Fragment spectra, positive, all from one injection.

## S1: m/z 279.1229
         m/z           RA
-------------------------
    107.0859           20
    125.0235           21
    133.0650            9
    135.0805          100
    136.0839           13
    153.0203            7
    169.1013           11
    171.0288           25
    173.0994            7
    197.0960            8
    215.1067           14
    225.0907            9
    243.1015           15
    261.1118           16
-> C15H19O5+; most likely C15H18O5 as [M+H]+. No structure assigned. Estimated probability 0.95. Retention time: 2.9 min.
Peak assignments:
261.1118 C15H17O4+
243.1015 C15H15O3+
225.0907 C15H13O2+
215.1067 C14H15O2+
197.0960 C14H13O+
171.0288 C7H7O5+
169.1013 C13H13+
135.0805 C9H11O+
133.0650 C9H9O+
125.0235 C6H5O3+
107.0859 C8H11+

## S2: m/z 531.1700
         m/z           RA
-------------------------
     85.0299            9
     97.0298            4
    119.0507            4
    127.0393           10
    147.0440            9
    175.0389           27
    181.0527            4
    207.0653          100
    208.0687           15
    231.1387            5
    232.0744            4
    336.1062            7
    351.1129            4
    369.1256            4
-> Ion formula C23H31O14+; adduct and structure open. Class: Cinnamic acids and derivatives. Estimated probability 1.00. Retention time: 2.9 min.
Peak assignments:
231.1387 C15H19O2+
207.0653 C11H11O4+
175.0389 C10H7O3+
147.0440 C9H7O2+
127.0393 C6H7O3+

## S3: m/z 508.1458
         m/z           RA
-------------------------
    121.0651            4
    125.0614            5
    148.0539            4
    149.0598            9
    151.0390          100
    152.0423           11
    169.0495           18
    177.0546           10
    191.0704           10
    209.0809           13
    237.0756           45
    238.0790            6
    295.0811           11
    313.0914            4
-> Ion formula C23H26NO12+; adduct and structure open. Estimated probability 0.93. Retention time: 3.0 min.
Peak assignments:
295.0811 C14H15O7+
237.0756 C12H13O5+
209.0809 C11H13O4+
191.0704 C11H11O3+
177.0546 C10H9O3+
169.0495 C8H9O4+
151.0390 C8H7O3+
149.0598 C9H9O2+

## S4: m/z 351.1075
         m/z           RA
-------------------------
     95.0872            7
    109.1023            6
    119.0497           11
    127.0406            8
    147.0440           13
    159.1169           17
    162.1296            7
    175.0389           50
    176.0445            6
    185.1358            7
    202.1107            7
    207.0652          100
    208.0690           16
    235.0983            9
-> Ion formula C17H19O8+; adduct and structure open. Estimated probability 0.98. Retention time: 3.1 min.
Peak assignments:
207.0652 C11H11O4+
175.0389 C10H7O3+
159.1169 C12H15+
147.0440 C9H7O2+
119.0497 C8H7O+
109.1023 C8H13+

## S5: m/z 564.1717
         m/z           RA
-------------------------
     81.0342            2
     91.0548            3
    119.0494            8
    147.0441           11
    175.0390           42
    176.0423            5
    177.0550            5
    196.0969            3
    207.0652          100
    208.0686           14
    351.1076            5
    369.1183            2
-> Ion formula C26H30NO13+; adduct and structure open. Estimated probability 1.00. Retention time: 3.1 min.
Peak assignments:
351.1076 C17H19O8+
207.0652 C11H11O4+
177.0550 C10H9O3+
175.0390 C10H7O3+
147.0441 C9H7O2+
119.0494 C8H7O+

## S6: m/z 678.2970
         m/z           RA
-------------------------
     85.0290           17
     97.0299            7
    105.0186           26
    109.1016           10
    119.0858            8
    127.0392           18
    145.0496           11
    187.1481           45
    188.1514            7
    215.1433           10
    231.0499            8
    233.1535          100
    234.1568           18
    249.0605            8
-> C30H48NO16+; most likely C30H44O16 as [M+NH4]+. No structure assigned. Class: Prenol lipids. Estimated probability 0.96. Retention time: 3.1 min.
Peak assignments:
249.0605 C9H13O8+
233.1535 C15H21O2+
231.0499 C9H11O7+
215.1433 C15H19O+
187.1481 C14H19+
145.0496 C6H9O4+
127.0392 C6H7O3+
119.0858 C9H11+
109.1016 C8H13+
105.0186 C3H5O4+
85.0290 C4H5O2+

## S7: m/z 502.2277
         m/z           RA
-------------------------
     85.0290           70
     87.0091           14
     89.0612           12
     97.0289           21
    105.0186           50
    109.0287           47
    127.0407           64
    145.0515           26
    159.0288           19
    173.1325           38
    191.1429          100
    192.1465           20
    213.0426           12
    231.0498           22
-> C23H36NO11+; most likely C23H32O11 as [M+NH4]+. No structure assigned. Estimated probability 0.98. Retention time: 3.2 min.
Peak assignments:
231.0498 C9H11O7+
213.0426 C12H7NO3+•
191.1429 C13H19O+
173.1325 C13H17+
159.0288 C6H7O5+
109.0287 C6H5O2+
105.0186 C3H5O4+
97.0289 C5H5O2+
85.0290 C4H5O2+

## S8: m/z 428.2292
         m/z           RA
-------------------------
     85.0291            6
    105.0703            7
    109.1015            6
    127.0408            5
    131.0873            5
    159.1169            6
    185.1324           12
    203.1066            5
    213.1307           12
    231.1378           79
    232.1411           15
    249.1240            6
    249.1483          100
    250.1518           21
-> C21H34NO8+; most likely C21H30O8 as [M+NH4]+. No structure assigned. Class: Prenol lipids. Estimated probability 0.94. Retention time: 3.3 min.
Peak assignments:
249.1483 C15H21O3+
231.1378 C15H19O2+
203.1066 C13H15O2+
185.1324 C14H17+
159.1169 C12H15+
109.1015 C8H13+
105.0703 C8H9+
85.0291 C4H5O2+

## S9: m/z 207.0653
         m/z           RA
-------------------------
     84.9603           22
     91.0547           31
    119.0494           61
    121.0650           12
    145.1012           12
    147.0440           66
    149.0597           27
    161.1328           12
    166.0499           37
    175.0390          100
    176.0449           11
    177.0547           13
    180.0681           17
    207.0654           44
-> Ion formula C11H11O4+; adduct and structure open. Estimated probability 1.00. Retention time: 3.3 min.
Peak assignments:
207.0654 C11H11O4+ (precursor)
177.0547 C10H9O3+
175.0390 C10H7O3+
149.0597 C9H9O2+
147.0440 C9H7O2+
121.0650 C8H9O+
119.0494 C8H7O+
91.0547 C7H7+

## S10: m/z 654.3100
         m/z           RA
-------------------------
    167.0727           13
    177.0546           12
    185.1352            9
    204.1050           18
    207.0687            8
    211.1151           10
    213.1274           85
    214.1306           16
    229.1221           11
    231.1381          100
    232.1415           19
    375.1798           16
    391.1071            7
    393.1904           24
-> No confident match or formula. Retention time: 3.4 min.

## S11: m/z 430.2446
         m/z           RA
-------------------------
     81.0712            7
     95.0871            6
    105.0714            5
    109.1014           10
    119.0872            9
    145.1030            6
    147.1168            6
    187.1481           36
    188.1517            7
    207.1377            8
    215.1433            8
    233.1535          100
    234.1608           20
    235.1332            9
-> C21H36NO8+; most likely C21H32O8 as [M+NH4]+. No structure assigned. Class: Prenol lipids. Estimated probability 0.96. Retention time: 3.4 min.
Peak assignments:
235.1332 C14H19O3+
233.1535 C15H21O2+
215.1433 C15H19O+
207.1377 C13H19O2+
187.1481 C14H19+
147.1168 C11H15+
109.1014 C8H13+

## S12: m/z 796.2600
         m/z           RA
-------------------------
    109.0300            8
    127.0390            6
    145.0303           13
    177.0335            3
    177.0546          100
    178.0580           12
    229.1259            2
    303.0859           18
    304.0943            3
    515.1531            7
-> No annotation. Retention time: 3.5 min.

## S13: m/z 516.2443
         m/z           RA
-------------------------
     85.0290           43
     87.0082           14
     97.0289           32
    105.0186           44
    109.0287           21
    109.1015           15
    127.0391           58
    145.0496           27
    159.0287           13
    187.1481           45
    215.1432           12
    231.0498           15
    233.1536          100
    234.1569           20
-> C24H38NO11+; most likely C24H34O11 as [M+NH4]+. No structure assigned. Estimated probability 0.93. Retention time: 3.6 min.
Peak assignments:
233.1536 C15H21O2+
231.0498 C9H11O7+
215.1432 C15H19O+
187.1481 C14H19+
159.0287 C6H7O5+
145.0496 C6H9O4+
127.0391 C6H7O3+
109.1015 C8H13+
109.0287 C6H5O2+
105.0186 C3H5O4+
97.0289 C5H5O2+
87.0082 C3H3O3+
85.0290 C4H5O2+

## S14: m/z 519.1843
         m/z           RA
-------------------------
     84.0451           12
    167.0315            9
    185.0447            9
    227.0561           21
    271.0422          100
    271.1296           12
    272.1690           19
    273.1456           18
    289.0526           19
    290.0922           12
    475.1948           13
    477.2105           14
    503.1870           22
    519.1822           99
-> C24H32NaO11+; most likely C24H32O11 as [M+Na]+. No structure assigned. Estimated probability 0.92. Retention time: 3.6 min.
Peak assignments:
519.1822 C24H32NaO11+ (precursor)
475.1948 C23H32NaO9+
289.0526 C9H14NaO9+
273.1456 C15H22NaO3+
271.0422 C9H12NaO8+
227.0561 C10H11O6+
185.0447 C8H9O5+
167.0315 C6H8NaO4+

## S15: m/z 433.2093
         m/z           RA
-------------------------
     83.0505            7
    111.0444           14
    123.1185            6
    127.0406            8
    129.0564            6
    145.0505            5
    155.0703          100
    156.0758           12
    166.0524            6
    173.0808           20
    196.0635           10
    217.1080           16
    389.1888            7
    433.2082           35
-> Unassigned. Retention time: 3.8 min.

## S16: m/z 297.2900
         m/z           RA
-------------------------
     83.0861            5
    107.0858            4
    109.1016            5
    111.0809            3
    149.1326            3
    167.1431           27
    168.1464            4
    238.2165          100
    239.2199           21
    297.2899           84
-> Ion formula C18H37N2O+; adduct and structure open. Estimated probability 1.00. Retention time: 3.8 min.
Peak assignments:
297.2899 C18H37N2O+ (precursor)
238.2165 C15H28NO+
167.1431 C11H19O+
109.1016 C8H13+
83.0861 C6H11+

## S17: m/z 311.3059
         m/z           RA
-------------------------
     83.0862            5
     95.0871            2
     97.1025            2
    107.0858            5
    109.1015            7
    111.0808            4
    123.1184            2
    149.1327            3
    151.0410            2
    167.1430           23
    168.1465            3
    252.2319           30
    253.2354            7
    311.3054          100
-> Ion formula C19H39N2O+; adduct and structure open. Estimated probability 0.95. Retention time: 4.0 min.
Peak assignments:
311.3054 C19H39N2O+ (precursor)
252.2319 C16H30NO+
167.1430 C11H19O+
149.1327 C11H17+
111.0808 C7H11O+
109.1015 C8H13+
107.0858 C8H11+
83.0862 C6H11+

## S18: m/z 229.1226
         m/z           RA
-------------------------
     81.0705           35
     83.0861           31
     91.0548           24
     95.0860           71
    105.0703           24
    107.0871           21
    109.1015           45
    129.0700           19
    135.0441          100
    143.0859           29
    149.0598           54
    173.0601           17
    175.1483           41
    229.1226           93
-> Ion formula C15H17O2+; adduct and structure open. Estimated probability 0.99. Retention time: 4.1 min.
Peak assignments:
229.1226 C15H17O2+ (precursor)
173.0601 C11H9O2+
149.0598 C9H9O2+
143.0859 C11H11+
135.0441 C8H7O2+
129.0700 C10H9+
109.1015 C8H13+
105.0703 C8H9+
95.0860 C7H11+
91.0548 C7H7+
83.0861 C6H11+
81.0705 C6H9+

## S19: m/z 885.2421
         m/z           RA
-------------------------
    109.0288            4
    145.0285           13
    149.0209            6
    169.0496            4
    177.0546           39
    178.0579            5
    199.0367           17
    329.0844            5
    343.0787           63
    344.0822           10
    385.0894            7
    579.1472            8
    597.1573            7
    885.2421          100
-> COc1cc(C=CC(=O)OCC2OC(COC(C)=O)(OC3OC(COC(C)=O)C(OC(C)=O)C(O)C3OC(C)=O)C(OC(=O)C=Cc3ccc(O)c(OC)c3)C2O)ccc1O or a close isomer (C40H46O21, [M+Na]+). Class: Carboxylic acids and derivatives. Estimated probability 0.95. Retention time: 4.2 min.
Structure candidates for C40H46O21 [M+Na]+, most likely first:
COc1cc(C=CC(=O)OCC2OC(COC(C)=O)(OC3OC(COC(C)=O)C(OC(C)=O)C(O)C3OC(C)=O)C(OC(=O)C=Cc3ccc(O)c(OC)c3)C2O)ccc1O 0.17
COc1cc(C=CC(=O)OCC2OC(COC(C)=O)(OC3OC(COC(C)=O)C(O)C(OC(C)=O)C3OC(C)=O)C(OC(=O)C=Cc3ccc(O)c(OC)c3)C2O)ccc1O 0.10
COc1cc(C=CC(=O)OCC2OC(COC(C)=O)(OC3OC(COC(C)=O)C(OC(C)=O)C(OC(C)=O)C3O)C(OC(=O)C=Cc3ccc(O)c(OC)c3)C2O)ccc1O 0.06
COc1cc(C=CC(=O)OCC2OC(CO)(OC3OC(COC(C)=O)C(OC(C)=O)C(O)C3OC(C)=O)C(OC(=O)C=Cc3ccc(OC(C)=O)c(OC)c3)C2O)ccc1O (in silico) 0.04
other 0.63
Peak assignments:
885.2421 C40H46NaO21+ (precursor)
597.1573 C28H30NaO13+
579.1472 C28H28NaO12+
385.0894 C18H18NaO8+
343.0787 C16H16NaO7+
329.0844 C12H18NaO9+
199.0367 C10H8NaO3+
177.0546 C10H9O3+
169.0496 C8H9O4+
149.0209 C6H6NaO3+
145.0285 C9H5O2+
109.0288 C6H5O2+

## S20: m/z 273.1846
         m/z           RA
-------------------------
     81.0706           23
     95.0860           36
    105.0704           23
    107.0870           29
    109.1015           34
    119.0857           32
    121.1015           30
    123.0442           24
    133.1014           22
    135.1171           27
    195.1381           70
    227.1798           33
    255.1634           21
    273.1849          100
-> Ion formula C18H25O2+; adduct and structure open. Estimated probability 0.98. Retention time: 4.2 min.
Peak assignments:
273.1849 C18H25O2+ (precursor)
227.1798 C17H23+
195.1381 C12H19O2+
135.1171 C10H15+
133.1014 C10H13+
123.0442 C7H7O2+
121.1015 C9H13+
119.0857 C9H11+
109.1015 C8H13+
105.0704 C8H9+
95.0860 C7H11+
81.0706 C6H9+

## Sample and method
Species: Zea mays
Instrument: Q-Exactive
Method: Q-Exactive LC-MS/MS
Health: infected
Title: 3D-Maize I
